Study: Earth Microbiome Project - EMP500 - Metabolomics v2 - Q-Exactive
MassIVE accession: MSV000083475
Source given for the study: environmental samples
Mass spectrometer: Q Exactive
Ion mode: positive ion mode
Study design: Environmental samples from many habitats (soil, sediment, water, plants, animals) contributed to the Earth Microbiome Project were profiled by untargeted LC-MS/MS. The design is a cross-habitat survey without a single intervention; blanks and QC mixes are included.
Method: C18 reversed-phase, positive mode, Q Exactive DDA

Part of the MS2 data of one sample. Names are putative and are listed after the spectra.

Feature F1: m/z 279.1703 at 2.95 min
>15%: 72.081 [C4H10N+] 120.081 [C8H10N+ loss of C7H13NO3] 132.102 [C6H14NO2+ loss of C9H9NO]
<15%: 126.022 180.102 [C10H14NO2+ loss of C5H9NO] 219.149 279.170 [C15H23N2O3+ precursor]
Feature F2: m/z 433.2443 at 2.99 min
>15%: 116.070 [C5H10NO2+] 120.081 [C8H10N+] 143.118 [C7H15N2O+] 171.113 [C8H15N2O2+] 263.139 [C14H19N2O3+ loss of C8H14N2O2]
<15%: 70.065 [C4H8N+] 72.081 [C4H10N+] 273.159 [C16H21N2O2+ loss of C6H12N2O3] 318.181 [C17H24N3O3+ loss of C5H9NO2]
Feature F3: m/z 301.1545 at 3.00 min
>15%: 74.024 [C2H4NO2+] 86.096 [C5H12N+] 130.065 [C9H8N+ loss of C8H13NO3] 144.081 [C10H10N+ loss of C7H11NO3] 170.060 [C11H8NO+ loss of C6H13NO2] 301.154 [C17H21N2O3+ precursor]
<15%: 112.075 130.086 [C6H12NO2+ loss of C11H9NO] 160.075 273.159
Feature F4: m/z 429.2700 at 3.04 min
>15%: 86.096 [C5H12N+] 116.070 [C5H10NO2+] 173.128 [C8H17N2O2+] 201.123 [C9H17N2O3+]
<15%: 70.065 [C4H8N+] 72.081 [C4H10N+] 229.154 [C11H21N2O3+] 314.207 [C15H28N3O4+ loss of C5H9NO2]
Feature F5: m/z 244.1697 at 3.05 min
>15%: 244.169 [C16H22NO+ precursor]
<15%: 60.081 [C3H10N+ loss of C13H12O] 70.065 [C4H8N+ loss of C12H14O] 84.044 [C4H6NO+ loss of C12H16] 84.081 [C5H10N+ loss of C11H12O] 86.096 [C5H12N+ loss of C11H10O] 96.080 [C6H10N+ loss of C10H12O] 116.071 120.080 [C8H10N+ loss of C8H12O] 129.102 132.080 [C9H10N+ loss of C7H12O] 141.048 144.081 [C10H10N+ loss of C6H12O] 146.096 [C10H12N+ loss of C6H10O] 147.104 148.112 [C10H14N+ loss of C6H8O] 174.128 185.038 198.127 200.143 [C14H18N+ loss of C2H4O] 207.180 211.134 214.159 [C15H20N+ loss of CH2O] 215.167 [C15H21N+•] 216.174 [C15H22N+ loss of CO] 226.119 226.159 [C16H20N+ loss of H2O] 227.103 235.193 235.212
Feature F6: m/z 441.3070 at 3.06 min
>15%: 72.081 [C4H10N+] 86.096 [C5H12N+] 116.070 [C5H10NO2+] 185.165 [C10H21N2O+] 199.180 [C11H23N2O+] 213.160 [C11H21N2O2+] 227.175 [C12H23N2O2+] 229.154 [C11H21N2O3+]
<15%: 70.065 [C4H8N+] 120.081 [C8H10N+] 215.139 [C10H19N2O3+] 326.243 [C17H32N3O3+ loss of C5H9NO2]
Feature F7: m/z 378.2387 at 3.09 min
>15%: 72.081 [C4H10N+] 86.096 [C5H12N+] 120.081 [C8H10N+] 185.164 [C10H21N2O+ loss of C10H11NO3] 213.159 [C11H21N2O2+ loss of C9H11NO2] 233.164 [C14H21N2O+ loss of C6H11NO3]
<15%: 70.065 [C4H8N+] 166.086 [C9H12NO2+] 261.159 [C15H21N2O2+ loss of C5H11NO2] 265.155 [C14H21N2O3+ loss of C6H11NO]
Feature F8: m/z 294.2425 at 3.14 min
>15%: 276.232 [C18H30NO+ loss of H2O] 294.242 [C18H32NO2+ precursor]
<15%: 98.096 [C6H12N+ loss of C12H20O2] 109.101 [C8H13+ loss of C10H19NO2] 128.017 138.127 [C9H16N+ loss of C9H16O2] 150.127 151.112
Feature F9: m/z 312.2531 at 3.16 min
>15%: 168.138 [C10H18NO+ loss of C8H16O2] 186.149 [C10H20NO2+ loss of C8H14O] 276.232 [C18H30NO+ loss of 2 H2O] 294.242 [C18H32NO2+ loss of H2O] 312.254 [C18H34NO3+ precursor]
<15%: 138.128 [C9H16N+ loss of C9H18O3] 142.122
Feature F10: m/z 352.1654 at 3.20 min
>15%: 120.081 [C8H10N+ phenylalanine immonium] 130.065 [C9H8N+ indolylmethyl (quinolinium)] 132.081 [C9H10N+] 144.081 [C10H10N+] 159.092 [C10H11N2+ tryptophan immonium] 170.060 [C11H8NO+ loss of C9H14N2O2] 335.139 [C20H19N2O3+ loss of NH3]
<15%: 146.060 [C9H8NO+]
Feature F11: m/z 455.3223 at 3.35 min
>15%: 86.096 [C5H12N+] 116.070 [C5H10NO2+] 199.180 [C11H23N2O+] 227.175 [C12H23N2O2+] 229.154 [C11H21N2O3+]
<15%: 70.065 [C4H8N+] 340.259 [C18H34N3O3+ loss of C5H9NO2]
Feature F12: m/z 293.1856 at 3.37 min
>15%: 86.096 [C5H12N+] 120.081 [C8H10N+ loss of C8H15NO3] 146.117 [C7H16NO2+ loss of C9H9NO]
<15%: 233.165 293.188 [C16H25N2O3+ precursor]
Feature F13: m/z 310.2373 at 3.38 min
>15%: 166.122 [C10H16NO+ loss of C8H16O2] 310.237 [C18H32NO3+ precursor]
<15%: 142.122 [C8H16NO+ loss of C10H16O2] 184.133 [C10H18NO2+ loss of C8H14O] 196.169 292.227 [C18H30NO2+ loss of H2O]
Feature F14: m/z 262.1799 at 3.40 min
>15%: 80.050 [C5H6N+ loss of C11H18O2] 262.180 [C16H24NO2+ precursor]
<15%: 70.065 [C4H8N+ loss of C12H16O2] 79.054 [C6H7+ loss of C10H17NO2] 81.070 [C6H9+ loss of C10H15NO2] 82.065 [C5H8N+ loss of C11H16O2] 86.097 [C5H12N+ loss of C11H12O2] 93.070 [C7H9+ loss of C9H15NO2] 94.065 [C6H8N+ loss of C10H16O2] 95.085 [C7H11+ loss of C9H13NO2] 96.081 [C6H10N+ loss of C10H14O2] 98.060 [C5H8NO+ loss of C11H16O] 105.070 [C8H9+ loss of C8H15NO2] 107.085 [C8H11+ loss of C8H13NO2] 119.086 [C9H11+ loss of C7H13NO2] 120.081 [C8H10N+ loss of C8H14O2] 121.101 [C9H13+ loss of C7H11NO2] 131.085 [C10H11+ loss of C6H13NO2] 132.081 [C9H10N+ loss of C7H14O2] 134.096 [C9H12N+ loss of C7H12O2] 135.116 [C10H15+ loss of C6H9NO2] 143.085 [C11H11+ loss of C5H13NO2] 144.081 [C10H10N+ loss of C6H14O2] 145.101 [C11H13+ loss of C5H11NO2] 146.096 [C10H12N+ loss of C6H12O2] 148.112 [C10H14N+ loss of C6H10O2] 149.096 [C10H13O+ loss of C6H11NO] 157.101 [C12H13+ loss of C4H11NO2] 163.111 [C11H15O+ loss of C5H9NO] 171.116 [C13H15+ loss of C3H9NO2] 214.159 [C15H20N+ loss of CH4O2] 216.174 [C15H22N+ loss of CH2O2] 242.153 244.169 [C16H22NO+ loss of H2O] 244.206 260.164
Feature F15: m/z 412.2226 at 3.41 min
>15%: 70.065 [C4H8N+] 72.081 [C4H10N+] 86.096 [C5H12N+] 120.081 [C8H10N+] 219.149 [C13H19N2O+ loss of C10H11NO3]
<15%: 84.081 129.102 166.086 [C9H12NO2+] 247.144 [C14H19N2O2+ loss of C9H11NO2] 265.152 412.220 [C23H30N3O4+ precursor]
Feature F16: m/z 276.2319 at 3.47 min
>15%: 276.231 [C18H30NO+ precursor]
<15%: 67.054 [C5H7+] 71.049 [C4H7O+] 79.054 [C6H7+ loss of C12H23NO] 80.049 [C5H6N+ loss of C13H24O] 81.070 [C6H9+ loss of C12H21NO] 82.065 [C5H8N+ loss of C13H22O] 84.081 [C5H10N+ loss of C13H20O] 93.070 [C7H9+ loss of C11H21NO] 94.065 [C6H8N+ loss of C12H22O] 95.085 [C7H11+ loss of C11H19NO] 96.081 [C6H10N+ loss of C12H20O] 97.065 [C6H9O+ loss of C12H21N] 105.070 [C8H9+ loss of C10H21NO] 107.085 [C8H11+ loss of C10H19NO] 108.080 [C7H10N+ loss of C11H20O] 109.101 [C8H13+ loss of C10H17NO] 112.075 [C6H10NO+ loss of C12H20] 114.091 [C6H12NO+ loss of C12H18] 119.085 [C9H11+ loss of C9H19NO] 121.101 [C9H13+ loss of C9H17NO] 126.091 [C7H12NO+ loss of C11H18] 133.101 [C10H13+ loss of C8H17NO] 147.116 [C11H15+ loss of C7H15NO] 148.112 [C10H14N+ loss of C8H16O] 150.127 [C10H16N+ loss of C8H14O] 152.107 [C9H14NO+ loss of C9H16] 157.101 159.117 [C12H15+ loss of C6H15NO] 160.112 [C11H14N+ loss of C7H16O] 173.132 [C13H17+ loss of C5H13NO] 175.148 [C13H19+ loss of C5H11NO] 176.143 [C12H18N+ loss of C6H12O] 178.122 [C11H16NO+ loss of C7H14] 182.154 [C11H20NO+ loss of C7H10] 258.221 [C18H28N+ loss of H2O]
Feature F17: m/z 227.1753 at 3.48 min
>15%: 86.096 [C5H12N+ loss of C7H11NO2] 154.159 [C10H20N+ loss of C2H3NO2] 182.154 [C11H20NO+ loss of CH3NO] 199.180 [C11H23N2O+ loss of CO] 227.175 [C12H23N2O2+ precursor]
<15%: 114.091 [C6H12NO+ loss of C6H11NO]
Feature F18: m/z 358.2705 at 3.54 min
>15%: 72.081 [C4H10N+] 86.096 [C5H12N+] 146.117 [C7H16NO2+] 185.165 [C10H21N2O+ loss of C8H15NO3] 213.159 [C11H21N2O2+ loss of C7H15NO2]
<15%: 259.201 [C13H27N2O3+ loss of C5H9NO] 358.273 [C18H36N3O4+ precursor]

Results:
F1 (279.1703): Ion C15H23N2O3+, likely [M+H]+ of C15H22N2O3; structure open. Likely class: Carboxylic acids and derivatives. (p = 0.84)
F2 (433.2443): Ion C22H33N4O5+, likely [M+H]+ of C22H32N4O5; structure open. (p = 0.99).
Chance of each structure for C22H32N4O5 [M+H]+: CC(N)C(=O)NC(C(=O)NC(Cc1ccccc1)C(=O)N1CCCC1C(=O)O)C(C)C (in silico) 0.14; not listed 0.86
F3 (301.1545): Ion formula C17H21N2O3+; adduct and structure open.
F4 (429.2700): Ion C20H37N4O6+, likely [M+H]+ of C20H36N4O6; structure open. Likely class: Polypeptides. (p = 1.00)
F5 (244.1697): Ion formula C16H22NO+; adduct and structure open. (p = 0.99)
F6 (441.3070): Ion C22H41N4O5+, likely [M+H]+ of C22H40N4O5; structure open.
F7 (378.2387): Ion C20H32N3O4+, likely [M+H]+ of C20H31N3O4; structure open.
Chance of each structure for C20H31N3O4 [M+H]+: Ile-Phe-Val, CCC(C)C(N)C(=O)NC(Cc1ccccc1)C(=O)NC(C(=O)O)C(C)C 0.23; Leu-Phe-Val, CC(C)CC(N)C(=O)NC(Cc1ccccc1)C(=O)NC(C(=O)O)C(C)C 0.05; Leu-Val-Phe, CC(C)CC(N)C(=O)NC(C(=O)NC(Cc1ccccc1)C(=O)O)C(C)C 0.04; not listed 0.68
F8 (294.2425): Ion formula C18H32NO2+; adduct and structure open.
F9 (312.2531): Ion C18H34NO3+, likely [M+H]+ of C18H33NO3; structure open. (p = 0.87)
F10 (352.1654): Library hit: Trp-Phe; C20H21N3O3; [M+H]+; NC(Cc1c[nH]c2ccccc12)C(=O)NC(Cc1ccccc1)C(=O)O. Belongs to Organic acids and derivatives > Carboxylic acids and derivatives.
F11 (455.3223): Ion C23H43N4O5+, likely [M+H]+ of C23H42N4O5; structure open. Likely class: Polypeptides. (p = 1.00)
F12 (293.1856): Ion C16H25N2O3+, likely [M+H]+ of C16H24N2O3; structure open.
Chance of each structure for C16H24N2O3 [M+H]+: COC(=O)C(CC(C)C)NC(=O)C(N)Cc1ccccc1 0.46; COC(=O)C(Cc1ccccc1)NC(=O)C(N)CC(C)C 0.07; CCC(C)C(NC(=O)C(N)Cc1ccccc1)C(=O)OC (in silico) 0.03; not listed 0.44
F13 (310.2373): Ion formula C18H32NO3+; adduct and structure open.
F14 (262.1799): Ion formula C16H24NO2+; adduct and structure open.
F15 (412.2226): Ion C23H30N3O4+, likely [M+H]+ of C23H29N3O4; structure open. (p = 0.98).
Chance of each structure for C23H29N3O4 [M+H]+: Val-Phe-Phe, CC(C)C(N)C(=O)NC(Cc1ccccc1)C(=O)NC(Cc1ccccc1)C(=O)O 0.30; Phe-Val-Phe, CC(C)C(NC(=O)C(N)Cc1ccccc1)C(=O)NC(Cc1ccccc1)C(=O)O 0.04; not listed 0.66
F16 (276.2319): Ion formula C18H30NO+; adduct and structure open. (p = 0.92)
F17 (227.1753): Ion formula C12H23N2O2+; adduct and structure open. (p = 1.00)
F18 (358.2705): Ion C18H36N3O4+, likely [M+H]+ of C18H35N3O4; structure open. Likely class: Polypeptides. (p = 0.99)
